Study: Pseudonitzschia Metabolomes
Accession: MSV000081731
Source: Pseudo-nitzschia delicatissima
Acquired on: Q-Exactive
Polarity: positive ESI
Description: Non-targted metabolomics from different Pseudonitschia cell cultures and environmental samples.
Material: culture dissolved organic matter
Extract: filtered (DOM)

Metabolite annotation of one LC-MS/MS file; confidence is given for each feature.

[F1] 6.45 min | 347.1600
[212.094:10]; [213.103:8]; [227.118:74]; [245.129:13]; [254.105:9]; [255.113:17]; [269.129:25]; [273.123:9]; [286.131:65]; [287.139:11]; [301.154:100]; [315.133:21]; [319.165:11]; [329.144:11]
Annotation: Likely formula C18H22N2O5 ([M+H]+, ion C18H23N2O5+). Estimated probability 0.76.
Peaks:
  319.165 C17H23N2O4+ (CO lost)
  301.154 C17H21N2O3+ (CH2O2 lost)
  287.139 C16H19N2O3+ (C2H4O2 lost)
  286.131 C16H18N2O3+•
  273.123 C15H17N2O3+ (C3H6O2 lost)
  269.129 C16H17N2O2+ (C2H6O3 lost)
  255.113 C15H15N2O2+ (C3H8O3 lost)
  245.129 C14H17N2O2+
  227.118 C14H15N2O+
  213.103 C13H13N2O+

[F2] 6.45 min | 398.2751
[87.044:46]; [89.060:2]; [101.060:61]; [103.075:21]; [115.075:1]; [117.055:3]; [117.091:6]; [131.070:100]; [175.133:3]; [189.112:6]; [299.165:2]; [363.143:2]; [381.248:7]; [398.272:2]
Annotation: Likely formula C18H36O8 ([M+NH4]+, ion C18H40NO8+). Estimated probability 0.98.
Peaks:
  398.272 C18H40NO8+ (precursor)
  381.248 C18H37O8+ (NH3 lost)
  189.112 C9H17O4+
  131.070 C6H11O3+
  117.091 C6H13O2+
  103.075 C5H11O2+
  101.060 C5H9O2+
  87.044 C4H7O2+

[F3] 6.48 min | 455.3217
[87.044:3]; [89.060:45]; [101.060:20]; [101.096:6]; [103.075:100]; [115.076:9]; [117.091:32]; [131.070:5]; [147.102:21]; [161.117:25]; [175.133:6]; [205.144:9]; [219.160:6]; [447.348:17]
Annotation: Likely formula C22H46O9 ([M+H]+, ion C22H47O9+). Class: Organooxygen compounds. Estimated probability 0.96.
Peaks:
  219.160 C11H23O4+
  205.144 C10H21O4+
  175.133 C9H19O3+
  161.117 C8H17O3+
  147.102 C7H15O3+
  131.070 C6H11O3+
  117.091 C6H13O2+
  115.076 C6H11O2+
  103.075 C5H11O2+
  101.096 C6H13O+
  101.060 C5H9O2+
  89.060 C4H9O2+
Candidates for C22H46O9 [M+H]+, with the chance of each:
  OCCCOCCCOCCCOCCCOCCCOCCCOCCOCCO (in silico), p=0.06
  CC(CO)OCC(C)OCC(C)OCC(C)OCC(C)OCC(C)OCCOCCO (in silico), p=0.05
  not listed, p=0.89

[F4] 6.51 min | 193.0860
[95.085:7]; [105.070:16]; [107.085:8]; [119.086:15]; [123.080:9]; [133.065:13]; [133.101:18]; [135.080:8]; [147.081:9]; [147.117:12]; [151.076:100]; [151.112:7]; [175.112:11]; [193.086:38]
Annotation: Ion formula C11H13O3+; adduct and structure open. Estimated probability 1.00.
Peaks:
  193.086 C11H13O3+ (precursor)
  151.076 C9H11O2+ (C2H2O lost)
  147.081 C10H11O+ (CH2O2 lost)
  135.080 C9H11O+ (C2H2O2 lost)
  133.065 C9H9O+ (C2H4O2 lost)
  123.080 C8H11O+ (C3H2O2 lost)
  119.086 C9H11+ (C2H2O3 lost)
  107.085 C8H11+ (C3H2O3 lost)
  105.070 C8H9+ (C3H4O3 lost)
  95.085 C7H11+ (C4H2O3 lost)

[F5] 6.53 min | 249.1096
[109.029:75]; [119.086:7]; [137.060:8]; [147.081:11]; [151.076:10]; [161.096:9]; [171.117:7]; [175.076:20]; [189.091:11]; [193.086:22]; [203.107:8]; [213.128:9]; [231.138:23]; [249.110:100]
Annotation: Likely formula C12H18O4 ([M+Na]+, ion C12H18NaO4+). Estimated probability 0.91.
Peaks:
  249.110 C12H18NaO4+ (precursor)
  193.086 C11H13O3+ (CH5NaO lost)
  189.091 C12H13O2+ (H5NaO2 lost)
  175.076 C11H11O2+ (CH7NaO2 lost)
  161.096 C11H13O+ (CH5NaO3 lost)
  151.076 C9H11O2+ (C3H7NaO2 lost)
  147.081 C10H11O+
  137.060 C8H9O2+
  119.086 C9H11+
  109.029 C6H5O2+

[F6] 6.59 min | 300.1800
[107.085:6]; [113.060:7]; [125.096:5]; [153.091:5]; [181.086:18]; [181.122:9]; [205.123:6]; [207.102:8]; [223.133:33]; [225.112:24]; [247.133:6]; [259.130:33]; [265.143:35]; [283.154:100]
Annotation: Likely formula C15H22O5 ([M+NH4]+, ion C15H26NO5+). Estimated probability 0.98.
Peaks:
  283.154 C15H23O5+ (NH3 lost)
  265.143 C15H21O4+ (H2O + NH3 lost)
  247.133 C15H19O3+ (2 H2O + NH3 lost)
  225.112 C12H17O4+ (C3H9NO lost)
  223.133 C13H19O3+ (C2H7NO2 lost)
  207.102 C12H15O3+ (C3H11NO2 lost)
  205.123 C13H17O2+ (C2H9NO3 lost)
  181.122 C11H17O2+
  181.086 C10H13O3+
  153.091 C9H13O2+
  125.096 C8H13O+
  113.060 C6H9O2+
  107.085 C8H11+

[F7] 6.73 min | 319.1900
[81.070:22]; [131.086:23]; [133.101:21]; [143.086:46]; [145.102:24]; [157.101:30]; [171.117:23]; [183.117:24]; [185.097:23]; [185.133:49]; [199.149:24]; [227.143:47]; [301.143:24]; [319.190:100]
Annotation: Ion formula C19H27O4+; adduct and structure open. Estimated probability 1.00.
Peaks:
  319.190 C19H27O4+ (precursor)
  227.143 C16H19O+ (C3H8O3 lost)
  199.149 C15H19+
  185.133 C14H17+
  185.097 C13H13O+
  183.117 C14H15+
  171.117 C13H15+
  157.101 C12H13+
  145.102 C11H13+
  143.086 C11H11+
  133.101 C10H13+
  131.086 C10H11+
  81.070 C6H9+

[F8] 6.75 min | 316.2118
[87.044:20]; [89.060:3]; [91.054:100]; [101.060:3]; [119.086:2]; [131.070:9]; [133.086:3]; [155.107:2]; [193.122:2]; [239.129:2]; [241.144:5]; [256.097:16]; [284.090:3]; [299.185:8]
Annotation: Ion formula C16H30NO5+; adduct and structure open. Estimated probability 0.99.
Peaks:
  299.185 C16H27O5+ (NH3 lost)
  241.144 C13H21O4+ (C3H9NO lost)
  131.070 C6H11O3+
  91.054 C7H7+
  87.044 C4H7O2+

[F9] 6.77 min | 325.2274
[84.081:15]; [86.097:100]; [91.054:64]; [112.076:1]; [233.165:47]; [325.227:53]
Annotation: Level 2: Denatonium | C21H29N2O | [M]+ | CC[N+](CC)(CC(=O)Nc1c(C)cccc1C)Cc1ccccc1. Class: Organic acids and derivatives > Carboxylic acids and derivatives.
Peaks:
  325.227 C21H29N2O+ (precursor)
  233.165 C14H21N2O+ (C7H8 lost)
  112.076 C6H10NO+
  91.054 C7H7+ benzyl/tropylium
  86.097 C5H12N+
  84.081 C5H10N+

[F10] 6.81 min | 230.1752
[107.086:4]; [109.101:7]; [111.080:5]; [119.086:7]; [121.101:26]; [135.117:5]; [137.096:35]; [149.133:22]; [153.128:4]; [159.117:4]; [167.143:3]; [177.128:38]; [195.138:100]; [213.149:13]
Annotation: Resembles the [M+NH4]+ spectrum of 2-((1S)-1-Hydroxypentyl)-4-methoxy-2,3-dihydropyran-6-one (CCCCC(O)C1CC(OC)=CC(=O)O1, m/z 232.1543); the precursor differs by +CH2 -O. (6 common, 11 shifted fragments) That gives C12H20O3 ([M+NH4]+). The link is tentative.
Peaks:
  213.149 C12H21O3+ (NH3 lost)
  195.138 C12H19O2+ (H2O + NH3 lost)
  177.128 C12H17O+ (2 H2O + NH3 lost)
  167.143 C11H19O+ (CH5NO2 lost)
  153.128 C10H17O+ (C2H7NO2 lost)
  149.133 C11H17+ (CH7NO3 lost)
  137.096 C9H13O+ (C3H11NO2 lost)
  135.117 C10H15+ (C2H9NO3 lost)
  121.101 C9H13+
  119.086 C9H11+
  111.080 C7H11O+
  109.101 C8H13+
  107.086 C8H11+

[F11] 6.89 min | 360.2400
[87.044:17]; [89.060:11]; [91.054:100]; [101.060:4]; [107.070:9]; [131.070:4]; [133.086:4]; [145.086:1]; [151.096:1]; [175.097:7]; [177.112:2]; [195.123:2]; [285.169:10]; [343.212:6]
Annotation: Likely formula C18H30O6 ([M+NH4]+, ion C18H34NO6+). Class: Benzene and substituted derivatives. Estimated probability 0.97.
Peaks:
  343.212 C18H31O6+ (NH3 lost)
  285.169 C15H25O5+ (C3H9NO lost)
  175.097 C8H15O4+
  107.070 C4H11O3+
  101.060 C5H9O2+
  91.054 C7H7+
  89.060 C4H9O2+
  87.044 C4H7O2+

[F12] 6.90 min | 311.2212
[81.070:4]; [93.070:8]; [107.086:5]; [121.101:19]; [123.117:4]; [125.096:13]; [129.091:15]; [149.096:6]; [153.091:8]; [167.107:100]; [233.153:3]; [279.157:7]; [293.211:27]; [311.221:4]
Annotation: Ion formula C18H31O4+; adduct and structure open. Estimated probability 0.98.
Peaks:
  311.221 C18H31O4+ (precursor)
  293.211 C18H29O3+ (H2O lost)
  167.107 C10H15O2+
  153.091 C9H13O2+
  149.096 C10H13O+
  129.091 C7H13O2+
  125.096 C8H13O+
  121.101 C9H13+
  107.086 C8H11+
  93.070 C7H9+

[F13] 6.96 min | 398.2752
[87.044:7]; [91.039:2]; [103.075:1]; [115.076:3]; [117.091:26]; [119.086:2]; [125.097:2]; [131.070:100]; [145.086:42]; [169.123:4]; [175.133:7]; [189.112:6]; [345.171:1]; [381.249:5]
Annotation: Likely formula C18H36O8 ([M+NH4]+, ion C18H40NO8+). Estimated probability 0.94.
Peaks:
  381.249 C18H37O8+ (NH3 lost)
  189.112 C9H17O4+
  175.133 C9H19O3+
  145.086 C7H13O3+
  131.070 C6H11O3+
  117.091 C6H13O2+
  87.044 C4H7O2+

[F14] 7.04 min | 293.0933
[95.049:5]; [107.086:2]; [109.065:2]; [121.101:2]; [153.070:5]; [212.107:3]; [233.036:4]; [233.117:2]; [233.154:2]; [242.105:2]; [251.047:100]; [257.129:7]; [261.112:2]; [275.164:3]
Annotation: Likely formula C15H17O4P ([M+H]+, ion C15H18O4P+). Class: Organic phosphoric acids and derivatives. Estimated probability 0.94.
Peaks:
  251.047 C12H12O4P+ (C3H6 lost)
  153.070 C12H9+
  95.049 C6H7O+
Candidates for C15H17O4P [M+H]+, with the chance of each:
  Isopropyl diphenyl phosphate, CC(C)OP(=O)(Oc1ccccc1)Oc1ccccc1, p=0.32
  not listed, p=0.68

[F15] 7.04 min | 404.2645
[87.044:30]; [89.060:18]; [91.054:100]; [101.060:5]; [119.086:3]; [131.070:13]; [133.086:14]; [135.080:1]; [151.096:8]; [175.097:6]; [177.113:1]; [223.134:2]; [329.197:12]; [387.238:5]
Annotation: Likely formula C20H34O7 ([M+NH4]+, ion C20H38NO7+). Class: Benzene and substituted derivatives. Estimated probability 0.98.
Peaks:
  387.238 C20H35O7+ (NH3 lost)
  329.197 C17H29O6+ (C3H9NO lost)
  175.097 C8H15O4+
  151.096 C6H15O4+
  133.086 C6H13O3+
  131.070 C6H11O3+
  101.060 C5H9O2+
  91.054 C7H7+
  89.060 C4H9O2+
  87.044 C4H7O2+

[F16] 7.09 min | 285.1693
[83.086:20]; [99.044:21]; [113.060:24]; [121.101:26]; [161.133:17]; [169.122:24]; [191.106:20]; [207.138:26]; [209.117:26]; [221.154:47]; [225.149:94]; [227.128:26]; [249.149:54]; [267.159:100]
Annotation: Ion formula C15H25O5+; adduct and structure open. Estimated probability 1.00.
Peaks:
  267.159 C15H23O4+ (H2O lost)
  249.149 C15H21O3+ (2 H2O lost)
  227.128 C12H19O4+ (C3H6O lost)
  225.149 C13H21O3+ (C2H4O2 lost)
  221.154 C14H21O2+ (CH2O2 + H2O lost)
  209.117 C12H17O3+ (C3H8O2 lost)
  207.138 C13H19O2+ (C2H6O3 lost)
  191.106 C12H15O2+ (C3H10O3 lost)
  169.122 C10H17O2+
  161.133 C12H17+
  121.101 C9H13+
  113.060 C6H9O2+
  99.044 C5H7O2+
  83.086 C6H11+

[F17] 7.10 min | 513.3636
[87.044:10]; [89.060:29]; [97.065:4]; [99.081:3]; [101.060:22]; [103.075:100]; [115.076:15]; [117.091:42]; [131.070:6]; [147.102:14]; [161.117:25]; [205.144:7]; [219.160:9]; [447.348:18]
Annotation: Likely formula C25H52O10 ([M+H]+, ion C25H53O10+). Estimated probability 0.95.
Peaks:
  219.160 C11H23O4+
  205.144 C10H21O4+
  161.117 C8H17O3+
  147.102 C7H15O3+
  131.070 C6H11O3+
  117.091 C6H13O2+
  115.076 C6H11O2+
  103.075 C5H11O2+
  101.060 C5H9O2+
  89.060 C4H9O2+
  87.044 C4H7O2+

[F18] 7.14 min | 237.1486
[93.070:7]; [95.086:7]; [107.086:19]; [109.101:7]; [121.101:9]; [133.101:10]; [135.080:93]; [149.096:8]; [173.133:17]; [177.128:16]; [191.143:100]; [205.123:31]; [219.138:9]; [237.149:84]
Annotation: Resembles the [M+H]+ spectrum of Terrecyclic Acid (C=C1C(=O)CC2C3CCC(C(=O)O)C12CC3(C)C, m/z 249.1485); the precursor differs by -C. 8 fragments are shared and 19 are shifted. Formula C14H20O3, [M+H]+. The link is tentative.
Peaks:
  237.149 C14H21O3+ (precursor)
  219.138 C14H19O2+ (H2O lost)
  191.143 C13H19O+ (CH2O2 lost)
  177.128 C12H17O+ (C2H4O2 lost)
  173.133 C13H17+ (CH2O2 + H2O lost)
  149.096 C10H13O+ (C4H8O2 lost)
  135.080 C9H11O+
  133.101 C10H13+
  121.101 C9H13+
  109.101 C8H13+
  107.086 C8H11+
  95.086 C7H11+
  93.070 C7H9+

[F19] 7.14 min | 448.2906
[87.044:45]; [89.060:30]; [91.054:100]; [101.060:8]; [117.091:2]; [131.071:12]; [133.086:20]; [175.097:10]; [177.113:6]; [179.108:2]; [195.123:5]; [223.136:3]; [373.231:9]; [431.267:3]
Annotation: Likely formula C22H38O8 ([M+NH4]+, ion C22H42NO8+). Class: Benzene and substituted derivatives. Estimated probability 0.90.
Peaks:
  195.123 C8H19O5+
  177.113 C8H17O4+
  175.097 C8H15O4+
  133.086 C6H13O3+
  131.071 C6H11O3+
  101.060 C5H9O2+
  91.054 C7H7+
  89.060 C4H9O2+
  87.044 C4H7O2+
Candidates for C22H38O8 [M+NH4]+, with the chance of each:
  OCCOCCOCCOCCOCCOCCOCCCOCc1ccccc1, p=0.11
  not listed, p=0.89

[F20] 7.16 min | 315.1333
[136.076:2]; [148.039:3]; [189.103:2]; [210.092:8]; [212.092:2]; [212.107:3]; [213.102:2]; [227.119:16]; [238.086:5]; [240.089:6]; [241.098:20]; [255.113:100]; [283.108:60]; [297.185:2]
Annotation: Ion formula C17H19N2O4+; adduct and structure open. Possibly formed in the source. Estimated probability 1.00.
Peaks:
  283.108 C16H15N2O3+ (CH4O lost)
  255.113 C15H15N2O2+ (C2H4O2 lost)
  241.098 C14H13N2O2+ (C3H6O2 lost)
  238.086 C15H12NO2+ (C2H7NO2 lost)
  227.119 C14H15N2O+ (C3H4O3 lost)
  210.092 C14H12NO+

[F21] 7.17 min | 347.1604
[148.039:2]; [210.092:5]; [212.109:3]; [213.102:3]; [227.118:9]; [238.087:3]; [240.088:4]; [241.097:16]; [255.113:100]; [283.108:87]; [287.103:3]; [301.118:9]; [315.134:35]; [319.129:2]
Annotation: Likely formula C18H22N2O5 ([M+H]+, ion C18H23N2O5+). Estimated probability 0.95.
Peaks:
  315.134 C17H19N2O4+ (CH4O lost)
  301.118 C16H17N2O4+ (C2H6O lost)
  283.108 C16H15N2O3+ (C2H8O2 lost)
  255.113 C15H15N2O2+ (C3H8O3 lost)
  241.097 C14H13N2O2+
  227.118 C14H15N2O+
  210.092 C14H12NO+

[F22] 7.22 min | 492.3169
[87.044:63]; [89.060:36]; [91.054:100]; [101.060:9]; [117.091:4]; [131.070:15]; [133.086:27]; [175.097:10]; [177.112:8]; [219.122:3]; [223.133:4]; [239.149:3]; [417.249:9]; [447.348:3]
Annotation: Likely formula C24H42O9 ([M+NH4]+, ion C24H46NO9+). Class: Benzene and substituted derivatives. Estimated probability 0.91.
Peaks:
  417.249 C21H37O8+ (C3H9NO lost)
  177.112 C8H17O4+
  175.097 C8H15O4+
  133.086 C6H13O3+
  131.070 C6H11O3+
  101.060 C5H9O2+
  91.054 C7H7+
  89.060 C4H9O2+
  87.044 C4H7O2+

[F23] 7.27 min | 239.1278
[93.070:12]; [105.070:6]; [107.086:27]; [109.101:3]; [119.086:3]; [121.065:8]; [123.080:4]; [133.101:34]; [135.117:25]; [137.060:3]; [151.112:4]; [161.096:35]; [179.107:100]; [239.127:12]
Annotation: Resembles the [M+H]+ spectrum of Loliolide (CC1(C)CC(O)CC2(C)OC(=O)C=C12, m/z 197.1172); the precursor differs by +C2H2O. 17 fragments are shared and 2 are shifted. Formula C13H18O4, [M+H]+. Most simply an acetyl group added, position undetermined.
Peaks:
  239.127 C13H19O4+ (precursor)
  179.107 C11H15O2+ (C2H4O2 lost)
  161.096 C11H13O+ (C2H6O3 lost)
  151.112 C10H15O+ (C3H4O3 lost)
  137.060 C8H9O2+
  135.117 C10H15+
  133.101 C10H13+
  123.080 C8H11O+
  121.065 C8H9O+
  119.086 C9H11+
  109.101 C8H13+
  107.086 C8H11+
  105.070 C8H9+
  93.070 C7H9+

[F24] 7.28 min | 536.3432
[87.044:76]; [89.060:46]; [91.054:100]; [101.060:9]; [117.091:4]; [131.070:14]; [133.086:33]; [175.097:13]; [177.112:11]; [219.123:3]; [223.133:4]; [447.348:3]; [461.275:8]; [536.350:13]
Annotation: Likely formula C26H46O10 ([M+NH4]+, ion C26H50NO10+). Class: Benzene and substituted derivatives. Estimated probability 0.95.
Peaks:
  461.275 C23H41O9+ (C3H9NO lost)
  177.112 C8H17O4+
  175.097 C8H15O4+
  133.086 C6H13O3+
  131.070 C6H11O3+
  117.091 C6H13O2+
  101.060 C5H9O2+
  91.054 C7H7+
  89.060 C4H9O2+
  87.044 C4H7O2+
Candidates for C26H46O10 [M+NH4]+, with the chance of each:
  OCCOCCOCCOCCOCCOCCOCCOCCOCCCOCc1ccccc1, p=0.21
  OCCOCCOCCOCCOCCOCCOCCOCCOCCOCCc1ccccc1, p=0.05
  COCCOCCOCCOCCOCCOCCOCCOCCOCCOCc1ccccc1, p=0.03
  not listed, p=0.71

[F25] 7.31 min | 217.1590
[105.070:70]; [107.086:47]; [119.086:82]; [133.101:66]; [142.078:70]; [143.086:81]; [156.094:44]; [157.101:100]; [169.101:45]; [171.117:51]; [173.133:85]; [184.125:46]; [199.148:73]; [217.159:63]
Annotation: Ion formula C15H21O+; adduct and structure open. Estimated probability 1.00.
Peaks:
  217.159 C15H21O+ (precursor)
  199.148 C15H19+ (H2O lost)
  184.125 C14H16+•
  173.133 C13H17+ (C2H4O lost)
  171.117 C13H15+ (C2H6O lost)
  169.101 C13H13+ (C2H8O lost)
  157.101 C12H13+ (C3H8O lost)
  156.094 C12H12+•
  143.086 C11H11+ (C4H10O lost)
  142.078 C11H10+•
  133.101 C10H13+ (C5H8O lost)
  119.086 C9H11+ (C6H10O lost)
  107.086 C8H11+
  105.070 C8H9+

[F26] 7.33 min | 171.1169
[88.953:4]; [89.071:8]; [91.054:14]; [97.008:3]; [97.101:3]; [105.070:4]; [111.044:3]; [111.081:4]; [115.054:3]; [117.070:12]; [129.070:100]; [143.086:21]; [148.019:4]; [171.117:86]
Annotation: Ion formula C13H15+; adduct and structure open. Estimated probability 0.99.
Peaks:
  171.117 C13H15+ (precursor)
  143.086 C11H11+ (C2H4 lost)
  129.070 C10H9+ (C3H6 lost)
  117.070 C9H9+ (C4H6 lost)
  91.054 C7H7+ (C6H8 lost)

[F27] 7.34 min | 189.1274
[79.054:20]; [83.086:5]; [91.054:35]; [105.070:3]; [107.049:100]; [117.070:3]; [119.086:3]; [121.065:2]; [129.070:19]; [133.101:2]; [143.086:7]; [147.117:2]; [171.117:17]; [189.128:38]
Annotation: Neutral formula C13H16O ([M+H]+); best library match Cyclohexylphenylketone, SMILES O=C(c1ccccc1)C1CCCCC1.
Peaks:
  189.128 C13H17O+ (precursor)
  171.117 C13H15+ (H2O lost)
  143.086 C11H11+ (C2H6O lost)
  129.070 C10H9+ (C3H8O lost)
  121.065 C8H9O+ (C5H8 lost)
  119.086 C9H11+ (C4H6O lost)
  117.070 C9H9+ (C4H8O lost)
  107.049 C7H7O+ (C6H10 lost)
  105.070 C8H9+ (C5H8O lost)
  91.054 C7H7+ (C6H10O lost)
  83.086 C6H11+
  79.054 C6H7+

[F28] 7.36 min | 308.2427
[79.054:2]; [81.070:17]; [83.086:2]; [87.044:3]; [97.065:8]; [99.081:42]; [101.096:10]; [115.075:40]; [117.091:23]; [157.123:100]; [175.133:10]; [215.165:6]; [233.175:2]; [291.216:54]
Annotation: Likely formula C15H30O5 ([M+NH4]+, ion C15H34NO5+). Estimated probability 0.92.
Peaks:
  291.216 C15H31O5+ (NH3 lost)
  215.165 C12H23O3+ (C3H11NO2 lost)
  175.133 C9H19O3+
  157.123 C9H17O2+
  117.091 C6H13O2+
  115.075 C6H11O2+
  101.096 C6H13O+
  99.081 C6H11O+
  97.065 C6H9O+
  81.070 C6H9+

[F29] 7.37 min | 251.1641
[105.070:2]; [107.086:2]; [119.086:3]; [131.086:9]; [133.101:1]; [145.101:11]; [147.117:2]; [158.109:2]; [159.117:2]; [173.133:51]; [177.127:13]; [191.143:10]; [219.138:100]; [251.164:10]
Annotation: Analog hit: Methyl jasmonate | CCC=CCC1C(=O)CCC1CC(=O)OC | [M+H]+ | delta +26.0157 | +C2H2. (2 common, 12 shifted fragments) That gives C15H22O3 ([M+H]+). The scaffold is a hypothesis.
Peaks:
  251.164 C15H23O3+ (precursor)
  219.138 C14H19O2+ (CH4O lost)
  191.143 C13H19O+ (C2H4O2 lost)
  177.127 C12H17O+ (C3H6O2 lost)
  173.133 C13H17+ (C2H6O3 lost)
  159.117 C12H15+ (C3H8O3 lost)
  147.117 C11H15+
  145.101 C11H13+
  133.101 C10H13+
  131.086 C10H11+
  119.086 C9H11+
  107.086 C8H11+
  105.070 C8H9+

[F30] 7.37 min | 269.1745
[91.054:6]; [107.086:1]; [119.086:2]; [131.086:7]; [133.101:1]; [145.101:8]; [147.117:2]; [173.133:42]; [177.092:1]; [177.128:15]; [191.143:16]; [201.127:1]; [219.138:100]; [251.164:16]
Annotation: Likely formula C15H24O4 ([M+H]+, ion C15H25O4+). Estimated probability 0.97.
Peaks:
  251.164 C15H23O3+ (H2O lost)
  219.138 C14H19O2+ (CH6O2 lost)
  191.143 C13H19O+ (C2H6O3 lost)
  177.128 C12H17O+ (C3H8O3 lost)
  173.133 C13H17+ (C2H8O4 lost)
  145.101 C11H13+
  131.086 C10H11+
  91.054 C7H7+
